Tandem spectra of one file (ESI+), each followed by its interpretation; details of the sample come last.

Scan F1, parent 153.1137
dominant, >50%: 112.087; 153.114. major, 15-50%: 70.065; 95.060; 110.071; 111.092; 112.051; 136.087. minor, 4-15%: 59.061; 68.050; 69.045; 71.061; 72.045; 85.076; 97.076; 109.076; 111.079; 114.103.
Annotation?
The ion is C7H13N4+. RT = 7.0 min.
Peaks:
  59.061: C2H7N2+ loss of C5H6N2
  68.050: C4H6N+ loss of C3H7N3
  69.045: C3H5N2+ loss of C4H8N2
  70.065: C4H8N+ loss of C3H5N3
  71.061: C3H7N2+ loss of C4H6N2
  85.076: C4H9N2+ loss of C3H4N2
  95.060: C5H7N2+ loss of C2H6N2
  97.076: C5H9N2+ loss of C2H4N2
  109.076: C6H9N2+ loss of CH4N2
  110.071: C5H8N3+ loss of C2H5N
  111.092: C6H11N2+ loss of CH2N2
  112.087: C5H10N3+ loss of C2H3N
  114.103: C5H12N3+ loss of C2HN
  136.087: C7H10N3+ loss of NH3
  153.114: C7H13N4+ (precursor)

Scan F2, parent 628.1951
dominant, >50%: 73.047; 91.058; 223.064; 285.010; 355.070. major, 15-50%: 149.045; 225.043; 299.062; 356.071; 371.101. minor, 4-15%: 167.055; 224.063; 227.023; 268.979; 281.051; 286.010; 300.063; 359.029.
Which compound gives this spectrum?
No annotation. RT = 7.1 min

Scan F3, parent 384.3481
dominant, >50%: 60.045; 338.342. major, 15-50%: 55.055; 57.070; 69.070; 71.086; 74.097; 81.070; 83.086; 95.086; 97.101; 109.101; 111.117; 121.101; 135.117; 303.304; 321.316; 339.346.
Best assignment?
Likely formula C23H45NO3 ([M+H]+, ion C23H46NO3+). RT = 6.7 min.
Peaks:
  55.055: C4H7+
  57.070: C4H9+
  60.045: C2H6NO+
  69.070: C5H9+
  71.086: C5H11+
  74.097: C4H12N+
  81.070: C6H9+
  83.086: C6H11+
  95.086: C7H11+
  97.101: C7H13+
  109.101: C8H13+
  111.117: C8H15+
  121.101: C9H13+
  135.117: C10H15+
  303.304: C22H39+ loss of CH7NO3
  321.316: C22H41O+ loss of CH5NO2
  338.342: C22H44NO+ loss of CH2O2

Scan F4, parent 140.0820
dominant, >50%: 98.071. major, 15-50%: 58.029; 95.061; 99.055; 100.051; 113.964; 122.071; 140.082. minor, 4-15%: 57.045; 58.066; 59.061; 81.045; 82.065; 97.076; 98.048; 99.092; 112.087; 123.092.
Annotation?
The ion is C6H10N3O+. RT = 7.5 min.
Peaks:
  57.045: C2H5N2+ loss of C4H5NO
  58.029: C2H4NO+ loss of C4H6N2
  58.066: C3H8N+ loss of C3H2N2O
  59.061: C2H7N2+ loss of C4H3NO
  81.045: C4H5N2+ loss of C2H5NO
  82.065: C5H8N+ loss of CH2N2O
  95.061: C5H7N2+ loss of CH3NO
  97.076: C5H9N2+ loss of HNCO
  98.071: C4H8N3+ loss of C2H2O
  99.055: C4H7N2O+ loss of C2H3N
  100.051: C3H6N3O+ loss of C3H4
  112.087: C5H10N3+ loss of CO
  122.071: C6H8N3+ loss of H2O
  140.082: C6H10N3O+ (precursor)

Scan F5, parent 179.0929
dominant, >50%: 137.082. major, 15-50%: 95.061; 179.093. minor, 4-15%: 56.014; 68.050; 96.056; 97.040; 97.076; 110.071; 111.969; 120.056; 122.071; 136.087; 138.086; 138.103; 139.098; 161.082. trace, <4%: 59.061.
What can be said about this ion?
The ion is C8H11N4O+. RT = 7.5 min.
Peaks:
  56.014: C2H2NO+
  68.050: C4H6N+
  95.061: C5H7N2+ loss of C3H4N2O
  96.056: C4H6N3+ loss of C4H5NO
  97.040: C4H5N2O+ loss of C4H6N2
  97.076: C5H9N2+ loss of C3H2N2O
  110.071: C5H8N3+ loss of C3H3NO
  120.056: C6H6N3+ loss of C2H5NO
  122.071: C6H8N3+ loss of C2H3NO
  136.087: C7H10N3+ loss of HNCO
  137.082: C6H9N4+ loss of C2H2O
  161.082: C8H9N4+ loss of H2O
  179.093: C8H11N4O+ (precursor)

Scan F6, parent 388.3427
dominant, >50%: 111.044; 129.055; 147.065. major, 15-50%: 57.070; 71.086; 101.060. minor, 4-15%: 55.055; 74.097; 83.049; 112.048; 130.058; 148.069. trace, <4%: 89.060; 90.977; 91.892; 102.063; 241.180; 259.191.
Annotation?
Di(2-ethylhexyl) adipate, CCCCC(CC)COC(=O)CCCCC(=O)OCC(CC)CCCC; C22H42O4, [M+NH4]+. No standard was run. RT = 7.2 min.
Possible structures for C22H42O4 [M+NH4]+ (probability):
  Di(2-ethylhexyl) adipate, CCCCC(CC)COC(=O)CCCCC(=O)OCC(CC)CCCC, p=92%
  none of these, p=8%
Peaks:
  55.055: C4H7+
  57.070: C4H9+ (piece *CCCC)
  71.086: C5H11+
  83.049: C5H7O+
  101.060: C5H9O2+
  111.044: C6H7O2+
  129.055: C6H9O3+
  147.065: C6H11O4+

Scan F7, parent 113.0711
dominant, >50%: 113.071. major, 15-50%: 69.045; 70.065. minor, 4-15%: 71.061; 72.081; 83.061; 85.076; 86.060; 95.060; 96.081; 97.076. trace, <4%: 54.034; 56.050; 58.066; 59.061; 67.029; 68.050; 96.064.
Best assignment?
Likely formula C5H8N2O ([M+H]+, ion C5H9N2O+). RT = 6.9 min.
Possible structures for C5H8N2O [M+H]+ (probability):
  OCCn1ccnc1, p=14%
  none of these, p=86%
Peaks:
  54.034: C3H4N+ loss of C2H5NO
  56.050: C3H6N+ loss of C2H3NO
  58.066: C3H8N+ loss of C2HNO
  59.061: C2H7N2+ loss of C3H2O
  67.029: C3H3N2+ loss of C2H6O
  68.050: C4H6N+ loss of CH3NO
  69.045: C3H5N2+ loss of C2H4O
  70.065: C4H8N+ loss of HNCO
  71.061: C3H7N2+ loss of C2H2O
  83.061: C4H7N2+ loss of CH2O
  85.076: C4H9N2+ loss of CO
  86.060: C4H8NO+ loss of HCN
  95.060: C5H7N2+ loss of H2O
  113.071: C5H9N2O+ (precursor)

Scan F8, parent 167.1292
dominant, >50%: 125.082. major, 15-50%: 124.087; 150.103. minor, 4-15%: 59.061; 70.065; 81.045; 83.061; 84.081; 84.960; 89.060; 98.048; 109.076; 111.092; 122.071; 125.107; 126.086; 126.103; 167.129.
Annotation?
The ion is C8H15N4+. RT = 7.4 min.
Peaks:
  59.061: C2H7N2+
  70.065: C4H8N+ loss of C4H7N3
  81.045: C4H5N2+ loss of C4H10N2
  83.061: C4H7N2+ loss of C4H8N2
  84.081: C5H10N+ loss of C3H5N3
  109.076: C6H9N2+ loss of C2H6N2
  111.092: C6H11N2+ loss of C2H4N2
  122.071: C6H8N3+ loss of C2H7N
  124.087: C6H10N3+ loss of C2H5N
  125.082: C5H9N4+ loss of C3H6
  125.107: C7H13N2+ loss of CH2N2
  126.103: C6H12N3+ loss of C2H3N
  150.103: C8H12N3+ loss of NH3
  167.129: C8H15N4+ (precursor)

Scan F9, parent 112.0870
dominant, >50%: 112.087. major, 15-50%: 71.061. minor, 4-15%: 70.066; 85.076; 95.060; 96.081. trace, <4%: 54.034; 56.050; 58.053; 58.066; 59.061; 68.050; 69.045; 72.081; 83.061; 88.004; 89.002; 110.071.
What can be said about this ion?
The ion is C5H10N3+. RT = 7.8 min.
Peaks:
  54.034: C3H4N+ loss of C2H6N2
  56.050: C3H6N+ loss of C2H4N2
  58.066: C3H8N+ loss of C2H2N2
  59.061: C2H7N2+ loss of C3H3N
  68.050: C4H6N+ loss of CH4N2
  69.045: C3H5N2+ loss of C2H5N
  70.066: C4H8N+ loss of CH2N2
  71.061: C3H7N2+ loss of C2H3N
  72.081: C4H10N+ loss of CN2
  83.061: C4H7N2+ loss of CH3N
  85.076: C4H9N2+ loss of HCN
  95.060: C5H7N2+ loss of NH3
  112.087: C5H10N3+ (precursor)

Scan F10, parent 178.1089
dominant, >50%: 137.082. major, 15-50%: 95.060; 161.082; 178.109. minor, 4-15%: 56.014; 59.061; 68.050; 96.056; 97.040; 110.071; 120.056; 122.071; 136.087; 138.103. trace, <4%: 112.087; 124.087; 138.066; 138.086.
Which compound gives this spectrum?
The ion is C8H12N5+. RT = 7.6 min.
Peaks:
  59.061: C2H7N2+
  68.050: C4H6N+
  95.060: C5H7N2+ loss of C3H5N3
  96.056: C4H6N3+ loss of C4H6N2
  110.071: C5H8N3+ loss of C3H4N2
  120.056: C6H6N3+ loss of C2H6N2
  122.071: C6H8N3+ loss of C2H4N2
  136.087: C7H10N3+ loss of CH2N2
  137.082: C6H9N4+ loss of C2H3N
  138.103: C7H12N3+ loss of CN2
  161.082: C8H9N4+ loss of NH3
  178.109: C8H12N5+ (precursor)

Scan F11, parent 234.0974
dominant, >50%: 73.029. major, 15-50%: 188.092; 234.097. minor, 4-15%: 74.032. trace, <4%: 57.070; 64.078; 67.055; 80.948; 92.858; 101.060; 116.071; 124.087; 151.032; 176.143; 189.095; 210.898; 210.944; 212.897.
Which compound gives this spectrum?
The ion is C9H16NO6+. RT = 7.1 min.
Possible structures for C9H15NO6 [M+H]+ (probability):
  2-[bis(2-formyloxyethyl)amino]ethyl formate, O=COCCN(CCOC=O)CCOC=O, p=42%
  3-[bis(2-formyloxyethyl)amino]propanoic acid, O=COCCN(CCOC=O)CCC(=O)O, p=5%
  3-[bis(2-carboxyethyl)amino]propanoic acid, O=C(O)CCN(CCC(=O)O)CCC(=O)O, p=4%
  none of these, p=49%
Peaks:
  73.029: C3H5O2+
  188.092: C8H14NO4+ loss of CH2O2
  234.097: C9H16NO6+ (precursor)

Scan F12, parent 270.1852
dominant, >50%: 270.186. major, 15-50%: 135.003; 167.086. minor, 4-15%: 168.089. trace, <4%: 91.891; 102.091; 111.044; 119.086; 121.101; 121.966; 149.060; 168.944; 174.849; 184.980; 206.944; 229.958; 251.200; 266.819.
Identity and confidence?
Unknown. RT = 7.8 min

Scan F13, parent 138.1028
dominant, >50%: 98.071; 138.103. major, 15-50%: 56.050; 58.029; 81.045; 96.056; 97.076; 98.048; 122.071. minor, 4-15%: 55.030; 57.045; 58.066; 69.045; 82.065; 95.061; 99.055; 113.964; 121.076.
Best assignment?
The ion is C7H12N3+. RT = 7.7 min.
Peaks:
  55.030: C2H3N2+ loss of C5H9N
  56.050: C3H6N+ loss of C4H6N2
  57.045: C2H5N2+ loss of C5H7N
  58.066: C3H8N+ loss of C4H4N2
  69.045: C3H5N2+ loss of C4H7N
  81.045: C4H5N2+ loss of C3H7N
  82.065: C5H8N+ loss of C2H4N2
  95.061: C5H7N2+ loss of C2H5N
  96.056: C4H6N3+ loss of C3H6
  97.076: C5H9N2+ loss of C2H3N
  98.071: C4H8N3+ loss of C3H4
  121.076: C7H9N2+ loss of NH3
  122.071: C6H8N3+ loss of CH4
  138.103: C7H12N3+ (precursor)

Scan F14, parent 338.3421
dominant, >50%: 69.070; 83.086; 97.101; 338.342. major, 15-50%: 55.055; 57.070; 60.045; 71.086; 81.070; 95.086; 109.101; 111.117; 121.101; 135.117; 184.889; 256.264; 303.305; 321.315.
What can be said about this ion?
C22H43NO, seen as [M+H]+: FA 22:1 amide. RT = 6.8 min.
Peaks:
  55.055: C4H7+
  57.070: C4H9+
  69.070: C5H9+
  71.086: C5H11+
  81.070: C6H9+
  83.086: C6H11+
  95.086: C7H11+
  97.101: C7H13+
  109.101: C8H13+
  111.117: C8H15+
  121.101: C9H13+
  135.117: C10H15+
  303.305: C22H39+ loss of H2O + NH3
  321.315: C22H41O+ loss of NH3
  338.342: C22H44NO+ (precursor)

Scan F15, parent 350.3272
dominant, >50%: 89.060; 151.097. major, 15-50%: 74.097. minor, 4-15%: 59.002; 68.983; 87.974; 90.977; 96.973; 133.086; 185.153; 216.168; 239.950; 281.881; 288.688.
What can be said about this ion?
Likely formula C19H40O4 ([M+NH4]+, ion C19H44NO4+). RT = 7.5 min.
Possible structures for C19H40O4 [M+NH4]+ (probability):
  2-[2-(2-tridecoxyethoxy)ethoxy]ethanol, CCCCCCCCCCCCCOCCOCCOCCO, p=50%
  2-[2-(2-tridecan-2-yloxyethoxy)ethoxy]ethanol, CCCCCCCCCCCC(C)OCCOCCOCCO, p=9%
  none of these, p=41%
Peaks:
  151.097: C6H15O4+
  185.153: C11H21O2+

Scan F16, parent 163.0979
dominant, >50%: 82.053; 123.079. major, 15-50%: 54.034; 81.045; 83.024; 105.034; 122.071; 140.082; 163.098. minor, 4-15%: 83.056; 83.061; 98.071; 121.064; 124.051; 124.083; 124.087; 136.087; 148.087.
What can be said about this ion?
The ion is C8H11N4+. RT = 7.3 min.
Peaks:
  54.034: C3H4N+
  81.045: C4H5N2+ loss of C4H6N2
  83.061: C4H7N2+ loss of C4H4N2
  98.071: C4H8N3+ loss of C4H3N
  122.071: C6H8N3+ loss of C2H3N
  124.087: C6H10N3+ loss of C2HN
  136.087: C7H10N3+ loss of HCN
  163.098: C8H11N4+ (precursor)

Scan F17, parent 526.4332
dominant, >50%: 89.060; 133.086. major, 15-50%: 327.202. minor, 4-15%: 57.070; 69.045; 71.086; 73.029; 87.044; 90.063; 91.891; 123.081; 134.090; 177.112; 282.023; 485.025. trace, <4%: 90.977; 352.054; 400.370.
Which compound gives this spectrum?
Likely formula C27H56O8 ([M+NH4]+, ion C27H60NO8+). Likely class: Organooxygen compounds. RT = 6.5 min.
Possible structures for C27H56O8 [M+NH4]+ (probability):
  CCCCCCCCCCCCCOCCOCCOCCOCCOCCOCCOCCO, p=19%
  CCCCCCCCCCCC(C)OCCOCCOCCOCCOCCOCCOCCO (in silico), p=10%
  none of these, p=71%
Peaks:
  57.070: C4H9+
  71.086: C5H11+
  73.029: C3H5O2+
  87.044: C4H7O2+
  327.202: C14H31O8+

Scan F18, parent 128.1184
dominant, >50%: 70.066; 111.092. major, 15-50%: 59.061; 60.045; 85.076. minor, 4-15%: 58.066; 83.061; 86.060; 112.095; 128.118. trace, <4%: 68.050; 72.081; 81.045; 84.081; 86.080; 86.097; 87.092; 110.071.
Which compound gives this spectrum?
The ion is C6H14N3+. RT = 7.2 min.
Possible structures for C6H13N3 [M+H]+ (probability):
  2-(2-methyl-4,5-dihydroimidazol-1-yl)ethanamine, CC1=NCCN1CCN, p=10%
  none of these, p=90%
Peaks:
  58.066: C3H8N+ loss of C3H6N2
  59.061: C2H7N2+ loss of C4H7N
  70.066: C4H8N+ loss of C2H6N2
  83.061: C4H7N2+ loss of C2H7N
  85.076: C4H9N2+ loss of C2H5N
  111.092: C6H11N2+ loss of NH3
  128.118: C6H14N3+ (precursor)

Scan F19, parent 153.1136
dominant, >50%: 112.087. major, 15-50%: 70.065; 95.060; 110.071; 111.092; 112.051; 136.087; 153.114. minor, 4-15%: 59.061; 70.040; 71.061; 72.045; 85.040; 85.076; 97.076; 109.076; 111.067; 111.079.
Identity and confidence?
The ion is C7H13N4+. RT = 7.4 min.
Peaks:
  59.061: C2H7N2+ loss of C5H6N2
  70.065: C4H8N+ loss of C3H5N3
  71.061: C3H7N2+ loss of C4H6N2
  85.076: C4H9N2+ loss of C3H4N2
  95.060: C5H7N2+ loss of C2H6N2
  97.076: C5H9N2+ loss of C2H4N2
  109.076: C6H9N2+ loss of CH4N2
  110.071: C5H8N3+ loss of C2H5N
  111.067: C4H7N4+ loss of C3H6
  111.092: C6H11N2+ loss of CH2N2
  112.087: C5H10N3+ loss of C2H3N
  136.087: C7H10N3+ loss of NH3
  153.114: C7H13N4+ (precursor)

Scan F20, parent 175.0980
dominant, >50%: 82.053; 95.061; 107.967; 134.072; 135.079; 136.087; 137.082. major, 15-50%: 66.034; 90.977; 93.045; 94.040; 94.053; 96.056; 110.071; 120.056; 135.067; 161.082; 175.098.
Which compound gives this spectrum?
The ion is C9H11N4+. RT = 7.4 min.
Peaks:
  66.034: C4H4N+
  93.045: C5H5N2+ loss of C4H6N2
  94.040: C4H4N3+ loss of C5H7N
  94.053: C5H6N2+•
  95.061: C5H7N2+ loss of C4H4N2
  96.056: C4H6N3+ loss of C5H5N
  110.071: C5H8N3+ loss of C4H3N
  120.056: C6H6N3+ loss of C3H5N
  134.072: C7H8N3+ loss of C2H3N
  135.067: C6H7N4+ loss of C3H4
  135.079: C7H9N3+•
  136.087: C7H10N3+ loss of C2HN
  137.082: C6H9N4+ loss of C3H2
  161.082: C8H9N4+ loss of CH2
  175.098: C9H11N4+ (precursor)

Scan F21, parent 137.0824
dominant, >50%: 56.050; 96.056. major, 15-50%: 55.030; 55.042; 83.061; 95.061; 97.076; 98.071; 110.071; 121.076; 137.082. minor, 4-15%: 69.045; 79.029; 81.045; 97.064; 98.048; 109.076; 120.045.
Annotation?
The ion is C6H9N4+. RT = 7.5 min.
Peaks:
  55.030: C2H3N2+ loss of C4H6N2
  56.050: C3H6N+ loss of C3H3N3
  69.045: C3H5N2+ loss of C3H4N2
  79.029: C4H3N2+ loss of C2H6N2
  81.045: C4H5N2+ loss of C2H4N2
  83.061: C4H7N2+ loss of C2H2N2
  95.061: C5H7N2+ loss of CH2N2
  96.056: C4H6N3+ loss of C2H3N
  97.076: C5H9N2+ loss of CN2
  98.071: C4H8N3+ loss of C2HN
  110.071: C5H8N3+ loss of HCN
  137.082: C6H9N4+ (precursor)

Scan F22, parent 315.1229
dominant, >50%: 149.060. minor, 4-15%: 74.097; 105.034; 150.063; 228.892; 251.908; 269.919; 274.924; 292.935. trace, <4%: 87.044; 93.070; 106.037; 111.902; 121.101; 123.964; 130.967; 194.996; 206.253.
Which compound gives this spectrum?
Unassigned. RT = 7.8 min

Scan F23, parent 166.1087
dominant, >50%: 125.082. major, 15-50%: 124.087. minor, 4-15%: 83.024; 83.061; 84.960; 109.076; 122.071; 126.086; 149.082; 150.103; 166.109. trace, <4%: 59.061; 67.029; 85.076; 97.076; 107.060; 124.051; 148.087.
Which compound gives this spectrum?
The ion is C7H12N5+. RT = 7.6 min.
Peaks:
  83.061: C4H7N2+ loss of C3H5N3
  109.076: C6H9N2+ loss of CH3N3
  122.071: C6H8N3+ loss of CH4N2
  124.087: C6H10N3+ loss of CH2N2
  125.082: C5H9N4+ loss of C2H3N
  149.082: C7H9N4+ loss of NH3
  166.109: C7H12N5+ (precursor)

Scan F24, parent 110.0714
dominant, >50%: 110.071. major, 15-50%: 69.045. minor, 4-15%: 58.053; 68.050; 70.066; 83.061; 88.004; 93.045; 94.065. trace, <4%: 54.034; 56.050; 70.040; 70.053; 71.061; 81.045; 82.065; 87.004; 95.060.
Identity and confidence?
The ion is C5H8N3+. RT = 7.2 min.
Peaks:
  54.034: C3H4N+ loss of C2H4N2
  56.050: C3H6N+ loss of C2H2N2
  68.050: C4H6N+ loss of CH2N2
  69.045: C3H5N2+ loss of C2H3N
  70.066: C4H8N+ loss of CN2
  71.061: C3H7N2+ loss of C2HN
  81.045: C4H5N2+ loss of CH3N
  83.061: C4H7N2+ loss of HCN
  93.045: C5H5N2+ loss of NH3
  110.071: C5H8N3+ (precursor)

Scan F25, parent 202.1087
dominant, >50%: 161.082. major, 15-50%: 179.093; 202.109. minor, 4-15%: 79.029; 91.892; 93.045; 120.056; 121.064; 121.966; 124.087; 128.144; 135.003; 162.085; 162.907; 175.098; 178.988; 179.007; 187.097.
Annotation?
The ion is C10H12N5+. RT = 7.3 min.
Peaks:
  79.029: C4H3N2+
  93.045: C5H5N2+
  120.056: C6H6N3+ loss of C4H6N2
  124.087: C6H10N3+ loss of C4H2N2
  161.082: C8H9N4+ loss of C2H3N
  175.098: C9H11N4+ loss of HCN
  202.109: C10H12N5+ (precursor)

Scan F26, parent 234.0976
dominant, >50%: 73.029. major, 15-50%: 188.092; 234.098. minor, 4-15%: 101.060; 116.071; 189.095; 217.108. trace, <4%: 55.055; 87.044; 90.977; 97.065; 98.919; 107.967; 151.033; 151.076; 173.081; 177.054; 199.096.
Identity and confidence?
The ion is C9H16NO6+. RT = 6.7 min.
Possible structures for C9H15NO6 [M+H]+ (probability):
  2-[bis(2-formyloxyethyl)amino]ethyl formate, O=COCCN(CCOC=O)CCOC=O, p=42%
  3-[bis(2-formyloxyethyl)amino]propanoic acid, O=COCCN(CCOC=O)CCC(=O)O, p=5%
  3-[bis(2-carboxyethyl)amino]propanoic acid, O=C(O)CCN(CCC(=O)O)CCC(=O)O, p=4%
  none of these, p=49%
Peaks:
  73.029: C3H5O2+
  101.060: C5H9O2+
  116.071: C5H10NO2+
  188.092: C8H14NO4+ loss of CH2O2
  234.098: C9H16NO6+ (precursor)

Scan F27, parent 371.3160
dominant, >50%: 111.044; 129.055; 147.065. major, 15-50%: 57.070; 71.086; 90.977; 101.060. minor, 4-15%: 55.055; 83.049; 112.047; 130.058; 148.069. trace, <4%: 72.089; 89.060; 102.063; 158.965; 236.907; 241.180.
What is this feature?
Neutral formula C22H42O4 ([M+H]+); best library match Di(2-ethylhexyl) adipate, SMILES C(C)C(CCCC)COC(=O)CCCCC(=O)OCC(CC)CCCC. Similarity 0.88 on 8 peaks. RT = 7.2 min.
Peaks:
  55.055: C4H7+
  57.070: C4H9+ (piece *CCCC)
  71.086: C5H11+
  83.049: C5H7O+
  101.060: C5H9O2+
  111.044: C6H7O2+
  129.055: C6H9O3+
  147.065: C6H11O4+

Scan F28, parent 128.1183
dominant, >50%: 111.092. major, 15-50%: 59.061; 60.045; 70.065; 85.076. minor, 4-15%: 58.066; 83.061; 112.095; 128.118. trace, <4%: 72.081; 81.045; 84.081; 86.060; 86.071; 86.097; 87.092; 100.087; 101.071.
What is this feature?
The ion is C6H14N3+. RT = 7.5 min.
Possible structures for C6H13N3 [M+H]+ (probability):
  2-(2-methyl-4,5-dihydroimidazol-1-yl)ethanamine, CC1=NCCN1CCN, p=10%
  none of these, p=90%
Peaks:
  58.066: C3H8N+ loss of C3H6N2
  59.061: C2H7N2+ loss of C4H7N
  70.065: C4H8N+ loss of C2H6N2
  83.061: C4H7N2+ loss of C2H7N
  85.076: C4H9N2+ loss of C2H5N
  111.092: C6H11N2+ loss of NH3
  128.118: C6H14N3+ (precursor)

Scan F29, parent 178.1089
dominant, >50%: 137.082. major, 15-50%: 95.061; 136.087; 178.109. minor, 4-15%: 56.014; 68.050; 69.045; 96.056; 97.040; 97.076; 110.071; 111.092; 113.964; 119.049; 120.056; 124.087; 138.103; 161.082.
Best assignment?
The ion is C8H12N5+. RT = 7.1 min.
Peaks:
  68.050: C4H6N+
  69.045: C3H5N2+
  95.061: C5H7N2+ loss of C3H5N3
  96.056: C4H6N3+ loss of C4H6N2
  97.076: C5H9N2+ loss of C3H3N3
  110.071: C5H8N3+ loss of C3H4N2
  111.092: C6H11N2+ loss of C2HN3
  120.056: C6H6N3+ loss of C2H6N2
  124.087: C6H10N3+ loss of C2H2N2
  136.087: C7H10N3+ loss of CH2N2
  137.082: C6H9N4+ loss of C2H3N
  138.103: C7H12N3+ loss of CN2
  161.082: C8H9N4+ loss of NH3
  178.109: C8H12N5+ (precursor)

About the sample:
Acquired on: Q Exactive
Run type: blank
Method: C18 positive mode DDA Q Exactive
Title: Maternal Infant Mouse Antibiotics
